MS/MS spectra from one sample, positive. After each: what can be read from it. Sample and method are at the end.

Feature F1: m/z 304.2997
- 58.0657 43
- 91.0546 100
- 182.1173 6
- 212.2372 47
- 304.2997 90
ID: Benzododecinium, CCCCCCCCCCCC[N+](C)(C)Cc1ccccc1 or a close isomer (C21H38N, [M]+). RT = 618 s.
Fragment ions: m/z 58.0657 C3H8N+ | m/z 91.0546 C7H7+ | m/z 212.2372 C14H30N+ (loss of C7H8) | m/z 304.2997 precursor
Chance of each structure for C21H38N [M]+: Benzododecinium, CCCCCCCCCCCC[N+](C)(C)Cc1ccccc1: 0.97 | other: 0.03

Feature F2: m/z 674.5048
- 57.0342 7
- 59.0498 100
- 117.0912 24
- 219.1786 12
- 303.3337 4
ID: C33H68O12, seen as [M+NH4]+; assigned to PPG (11), CC(O)COC(C)COC(C)COC(C)COC(C)COC(C)COC(C)COC(C)COC(C)COC(C)COC(C)CO. Class: Organooxygen compounds. RT = 624 s.
Fragment ions: m/z 57.0342 C3H5O+ | m/z 59.0498 C3H7O+ | m/z 117.0912 C6H13O2+
Chance of each structure for C33H68O12 [M+NH4]+: PPG (11), CC(O)COC(C)COC(C)COC(C)COC(C)COC(C)COC(C)COC(C)COC(C)COC(C)COC(C)CO: 0.90 | other: 0.10

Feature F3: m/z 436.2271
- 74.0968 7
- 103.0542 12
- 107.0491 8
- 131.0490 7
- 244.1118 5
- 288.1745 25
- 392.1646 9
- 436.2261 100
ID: Tentative composition C30H30NO2+. RT = 629 s.
Fragment ions: m/z 74.0968 C4H12N+ | m/z 103.0542 C8H7+ | m/z 107.0491 C7H7O+ | m/z 131.0490 C9H7O+ | m/z 244.1118 C18H14N+ | m/z 288.1745 C21H22N+ | m/z 392.1646 C27H22NO2+ (loss of C3H8) | m/z 436.2261 precursor

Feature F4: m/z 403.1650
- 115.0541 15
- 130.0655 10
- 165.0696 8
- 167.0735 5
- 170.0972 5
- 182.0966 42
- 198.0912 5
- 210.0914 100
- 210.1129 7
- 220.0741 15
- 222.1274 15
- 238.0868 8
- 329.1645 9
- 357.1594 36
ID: C24H23N2O4+; most likely C24H22N2O4 as [M+H]+. No structure assigned. RT = 630 s.
Fragment ions: m/z 115.0541 C9H7+ | m/z 130.0655 C9H8N+ | m/z 165.0696 C13H9+ | m/z 170.0972 C12H12N+ | m/z 182.0966 C13H12N+ | m/z 198.0912 C13H12NO+ | m/z 210.0914 C14H12NO+ | m/z 210.1129 C11H16NO3+ | m/z 220.0741 C12H12O4+• | m/z 222.1274 C16H16N+ | m/z 238.0868 C15H12NO2+ | m/z 329.1645 C22H21N2O+ (loss of C2H2O3) | m/z 357.1594 C23H21N2O2+ (loss of CH2O2)

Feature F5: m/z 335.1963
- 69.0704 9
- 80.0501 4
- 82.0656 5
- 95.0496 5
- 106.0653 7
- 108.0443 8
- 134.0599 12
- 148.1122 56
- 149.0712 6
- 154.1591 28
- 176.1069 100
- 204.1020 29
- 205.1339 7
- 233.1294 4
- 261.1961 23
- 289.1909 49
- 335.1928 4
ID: C18H27N2O4+; most likely C18H26N2O4 as [M+H]+. No structure assigned. RT = 632 s.
Fragment ions: m/z 69.0704 C5H9+ | m/z 80.0501 C5H6N+ | m/z 82.0656 C5H8N+ | m/z 95.0496 C6H7O+ | m/z 106.0653 C7H8N+ | m/z 108.0443 C6H6NO+ | m/z 134.0599 C8H8NO+ | m/z 148.1122 C10H14N+ | m/z 149.0712 C8H9N2O+ | m/z 154.1591 C10H20N+ | m/z 176.1069 C11H14NO+ | m/z 204.1020 C12H14NO2+ | m/z 205.1339 C12H17N2O+ | m/z 233.1294 C13H17N2O2+ | m/z 261.1961 C16H25N2O+ (loss of C2H2O3) | m/z 289.1909 C17H25N2O2+ (loss of CH2O2)

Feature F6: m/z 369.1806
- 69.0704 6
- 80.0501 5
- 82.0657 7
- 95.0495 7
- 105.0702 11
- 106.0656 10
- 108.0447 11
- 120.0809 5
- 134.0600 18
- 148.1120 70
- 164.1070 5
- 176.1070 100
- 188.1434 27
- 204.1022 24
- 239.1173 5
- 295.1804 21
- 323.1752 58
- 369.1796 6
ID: C21H25N2O4+; most likely C21H24N2O4 as [M+H]+. No structure assigned. RT = 634 s.
Fragment ions: m/z 69.0704 C5H9+ | m/z 80.0501 C5H6N+ | m/z 82.0657 C5H8N+ | m/z 95.0495 C6H7O+ | m/z 105.0702 C8H9+ | m/z 106.0656 C7H8N+ | m/z 108.0447 C6H6NO+ | m/z 120.0809 C8H10N+ | m/z 134.0600 C8H8NO+ | m/z 148.1120 C10H14N+ | m/z 164.1070 C10H14NO+ | m/z 176.1070 C11H14NO+ | m/z 188.1434 C13H18N+ | m/z 204.1022 C12H14NO2+ | m/z 295.1804 C19H23N2O+ (loss of C2H2O3) | m/z 323.1752 C20H23N2O2+ (loss of CH2O2) | m/z 369.1796 precursor

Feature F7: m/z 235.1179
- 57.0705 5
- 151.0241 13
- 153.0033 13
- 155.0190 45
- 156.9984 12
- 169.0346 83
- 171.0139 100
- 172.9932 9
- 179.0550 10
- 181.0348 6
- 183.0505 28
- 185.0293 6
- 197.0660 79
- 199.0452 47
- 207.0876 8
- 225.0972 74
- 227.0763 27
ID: No confident match or formula. RT = 635 s

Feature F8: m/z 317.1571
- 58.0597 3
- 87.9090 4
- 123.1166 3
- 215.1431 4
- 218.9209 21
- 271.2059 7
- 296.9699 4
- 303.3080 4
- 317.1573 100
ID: No annotation. RT = 636 s

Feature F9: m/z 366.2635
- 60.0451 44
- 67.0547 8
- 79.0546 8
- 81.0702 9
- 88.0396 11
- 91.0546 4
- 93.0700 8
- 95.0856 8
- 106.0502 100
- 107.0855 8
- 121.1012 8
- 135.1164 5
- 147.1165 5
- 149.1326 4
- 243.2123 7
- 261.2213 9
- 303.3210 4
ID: C21H36NO4+; most likely C21H35NO4 as [M+H]+. No structure assigned. RT = 637 s.
Fragment ions: m/z 60.0451 C2H6NO+ | m/z 67.0547 C5H7+ | m/z 79.0546 C6H7+ | m/z 81.0702 C6H9+ | m/z 88.0396 C3H6NO2+ | m/z 91.0546 C7H7+ | m/z 93.0700 C7H9+ | m/z 95.0856 C7H11+ | m/z 106.0502 C3H8NO3+ | m/z 107.0855 C8H11+ | m/z 121.1012 C9H13+ | m/z 135.1164 C10H15+ | m/z 147.1165 C11H15+ | m/z 149.1326 C11H17+ | m/z 261.2213 C18H29O+

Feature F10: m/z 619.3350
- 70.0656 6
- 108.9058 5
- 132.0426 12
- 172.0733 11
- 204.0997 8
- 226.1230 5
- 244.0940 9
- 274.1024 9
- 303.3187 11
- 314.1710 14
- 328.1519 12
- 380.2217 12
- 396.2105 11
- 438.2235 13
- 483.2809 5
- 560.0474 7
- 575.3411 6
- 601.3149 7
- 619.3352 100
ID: No confident match or formula. RT = 639 s

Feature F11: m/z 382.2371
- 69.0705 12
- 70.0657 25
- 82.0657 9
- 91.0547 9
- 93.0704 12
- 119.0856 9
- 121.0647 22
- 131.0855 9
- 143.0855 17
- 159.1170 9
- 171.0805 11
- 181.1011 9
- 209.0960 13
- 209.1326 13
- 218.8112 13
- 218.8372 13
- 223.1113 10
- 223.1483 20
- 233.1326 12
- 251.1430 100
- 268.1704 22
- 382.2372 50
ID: The ion is C24H32NO3+. RT = 648 s.
Fragment ions: m/z 69.0705 C5H9+ | m/z 70.0657 C4H8N+ | m/z 82.0657 C5H8N+ | m/z 91.0547 C7H7+ | m/z 93.0704 C7H9+ | m/z 119.0856 C9H11+ | m/z 121.0647 C8H9O+ | m/z 131.0855 C10H11+ | m/z 143.0855 C11H11+ | m/z 159.1170 C12H15+ | m/z 171.0805 C12H11O+ | m/z 181.1011 C14H13+ | m/z 209.0960 C15H13O+ | m/z 209.1326 C16H17+ | m/z 223.1113 C16H15O+ | m/z 223.1483 C17H19+ | m/z 233.1326 C18H17+ | m/z 251.1430 C18H19O+ | m/z 268.1704 C18H22NO+ | m/z 382.2372 precursor

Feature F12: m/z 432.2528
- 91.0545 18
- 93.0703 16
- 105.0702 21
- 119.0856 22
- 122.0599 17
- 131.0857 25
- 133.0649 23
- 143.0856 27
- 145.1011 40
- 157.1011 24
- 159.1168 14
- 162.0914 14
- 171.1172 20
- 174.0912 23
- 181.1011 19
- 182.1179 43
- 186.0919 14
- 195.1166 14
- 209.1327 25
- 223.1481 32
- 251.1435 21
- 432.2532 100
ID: The ion is C28H34NO3+. RT = 649 s.
Fragment ions: m/z 91.0545 C7H7+ | m/z 93.0703 C7H9+ | m/z 105.0702 C8H9+ | m/z 119.0856 C9H11+ | m/z 122.0599 C7H8NO+ | m/z 131.0857 C10H11+ | m/z 133.0649 C9H9O+ | m/z 143.0856 C11H11+ | m/z 145.1011 C11H13+ | m/z 157.1011 C12H13+ | m/z 159.1168 C12H15+ | m/z 162.0914 C10H12NO+ | m/z 171.1172 C13H15+ | m/z 174.0912 C11H12NO+ | m/z 181.1011 C14H13+ | m/z 182.1179 C10H16NO2+ | m/z 186.0919 C12H12NO+ | m/z 195.1166 C15H15+ | m/z 209.1327 C16H17+ | m/z 223.1481 C17H19+ | m/z 251.1435 C18H19O+ | m/z 432.2532 precursor

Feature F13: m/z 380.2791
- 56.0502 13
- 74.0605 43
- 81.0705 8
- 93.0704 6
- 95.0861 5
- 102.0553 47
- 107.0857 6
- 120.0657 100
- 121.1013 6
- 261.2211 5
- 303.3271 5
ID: C22H38NO4+; most likely C22H37NO4 as [M+H]+. No structure assigned. RT = 652 s.
Fragment ions: m/z 56.0502 C3H6N+ | m/z 74.0605 C3H8NO+ | m/z 81.0705 C6H9+ | m/z 93.0704 C7H9+ | m/z 95.0861 C7H11+ | m/z 102.0553 C4H8NO2+ | m/z 107.0857 C8H11+ | m/z 120.0657 C4H10NO3+ | m/z 121.1013 C9H13+ | m/z 261.2211 C18H29O+

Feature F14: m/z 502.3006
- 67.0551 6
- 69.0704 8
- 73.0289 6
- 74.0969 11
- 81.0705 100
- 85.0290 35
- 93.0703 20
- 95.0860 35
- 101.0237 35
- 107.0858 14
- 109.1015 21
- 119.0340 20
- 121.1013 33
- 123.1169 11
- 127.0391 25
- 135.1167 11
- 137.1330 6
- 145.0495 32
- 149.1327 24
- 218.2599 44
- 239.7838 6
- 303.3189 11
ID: C25H44NO9+; most likely C25H40O9 as [M+NH4]+. No structure assigned. RT = 653 s.
Fragment ions: m/z 67.0551 C5H7+ | m/z 69.0704 C5H9+ | m/z 73.0289 C3H5O2+ | m/z 81.0705 C6H9+ | m/z 85.0290 C4H5O2+ | m/z 93.0703 C7H9+ | m/z 95.0860 C7H11+ | m/z 101.0237 C4H5O3+ | m/z 107.0858 C8H11+ | m/z 109.1015 C8H13+ | m/z 119.0340 C4H7O4+ | m/z 121.1013 C9H13+ | m/z 123.1169 C9H15+ | m/z 127.0391 C6H7O3+ | m/z 135.1167 C10H15+ | m/z 137.1330 C10H17+ | m/z 145.0495 C6H9O4+ | m/z 149.1327 C11H17+

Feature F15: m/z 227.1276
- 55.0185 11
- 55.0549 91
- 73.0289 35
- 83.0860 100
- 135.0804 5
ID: C12H19O4+; most likely C12H18O4 as [M+H]+. No structure assigned. RT = 658 s.
Fragment ions: m/z 55.0185 C3H3O+ | m/z 55.0549 C4H7+ | m/z 73.0289 C3H5O2+ | m/z 83.0860 C6H11+ | m/z 135.0804 C9H11O+ (loss of C3H8O3)
Chance of each structure for C12H18O4 [M+H]+: 1,6-Bis(acryloyloxy)hexane, C=CC(=O)OCCCCCCOC(=O)C=C: 0.49 | (3-methyl-5-prop-2-enoyloxypentyl) prop-2-enoate, C=CC(=O)OCCC(C)CCOC(=O)C=C: 0.07 | 2-prop-2-enoyloxyhexyl prop-2-enoate, C=CC(=O)OCC(CCCC)OC(=O)C=C: 0.04 | 5-prop-2-enoyloxyhexyl prop-2-enoate, C=CC(=O)OCCCCC(C)OC(=O)C=C: 0.04 | other: 0.36

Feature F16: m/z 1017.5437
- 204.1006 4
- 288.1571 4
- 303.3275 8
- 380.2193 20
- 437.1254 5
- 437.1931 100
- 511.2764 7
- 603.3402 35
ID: No annotation. RT = 660 s

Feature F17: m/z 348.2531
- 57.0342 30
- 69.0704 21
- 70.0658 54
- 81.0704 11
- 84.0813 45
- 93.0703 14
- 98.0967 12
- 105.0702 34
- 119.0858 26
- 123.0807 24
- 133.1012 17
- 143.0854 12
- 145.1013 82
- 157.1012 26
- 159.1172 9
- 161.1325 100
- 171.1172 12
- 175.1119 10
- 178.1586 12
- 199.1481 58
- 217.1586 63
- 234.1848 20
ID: The ion is C21H34NO3+. RT = 662 s.
Fragment ions: m/z 57.0342 C3H5O+ | m/z 69.0704 C5H9+ | m/z 70.0658 C4H8N+ | m/z 81.0704 C6H9+ | m/z 84.0813 C5H10N+ | m/z 93.0703 C7H9+ | m/z 98.0967 C6H12N+ | m/z 105.0702 C8H9+ | m/z 119.0858 C9H11+ | m/z 123.0807 C8H11O+ | m/z 133.1012 C10H13+ | m/z 143.0854 C11H11+ | m/z 145.1013 C11H13+ | m/z 157.1012 C12H13+ | m/z 159.1172 C12H15+ | m/z 161.1325 C12H17+ | m/z 171.1172 C13H15+ | m/z 175.1119 C12H15O+ | m/z 178.1586 C12H20N+ | m/z 199.1481 C15H19+ | m/z 217.1586 C15H21O+ | m/z 234.1848 C15H24NO+

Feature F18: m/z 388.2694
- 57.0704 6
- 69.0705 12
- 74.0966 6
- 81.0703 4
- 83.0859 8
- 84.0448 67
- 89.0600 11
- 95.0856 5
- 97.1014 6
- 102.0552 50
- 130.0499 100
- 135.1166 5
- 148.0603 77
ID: C20H38NO6+; most likely C20H37NO6 as [M+H]+. No structure assigned. RT = 670 s.
Fragment ions: m/z 57.0704 C4H9+ | m/z 69.0705 C5H9+ | m/z 74.0966 C4H12N+ | m/z 81.0703 C6H9+ | m/z 83.0859 C6H11+ | m/z 84.0448 C4H6NO+ | m/z 89.0600 C4H9O2+ | m/z 95.0856 C7H11+ | m/z 97.1014 C7H13+ | m/z 102.0552 C4H8NO2+ | m/z 130.0499 C5H8NO3+ | m/z 135.1166 C10H15+ | m/z 148.0603 C5H10NO4+

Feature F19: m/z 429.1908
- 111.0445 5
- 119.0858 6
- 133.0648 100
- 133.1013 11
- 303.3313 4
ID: Tentative composition C24H29O7+. RT = 673 s.
Fragment ions: m/z 111.0445 C6H7O2+ | m/z 119.0858 C9H11+ | m/z 133.0648 C9H9O+ | m/z 133.1013 C10H13+

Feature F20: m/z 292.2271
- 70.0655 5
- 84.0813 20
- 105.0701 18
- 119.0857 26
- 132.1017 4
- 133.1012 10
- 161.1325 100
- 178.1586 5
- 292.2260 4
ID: The ion is C18H30NO2+. RT = 682 s.
Fragment ions: m/z 70.0655 C4H8N+ | m/z 84.0813 C5H10N+ | m/z 105.0701 C8H9+ | m/z 119.0857 C9H11+ | m/z 132.1017 C6H14NO2+ | m/z 133.1012 C10H13+ | m/z 161.1325 C12H17+ | m/z 178.1586 C12H20N+ | m/z 292.2260 precursor

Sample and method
Source: Bacillus subtilis and Botrytis cinerea
Instrument: Q Exactive HF
Method: native metabolomics, Q Exactive HF
Treatment: co-culture
Data set: 20220712- Native metabolomics
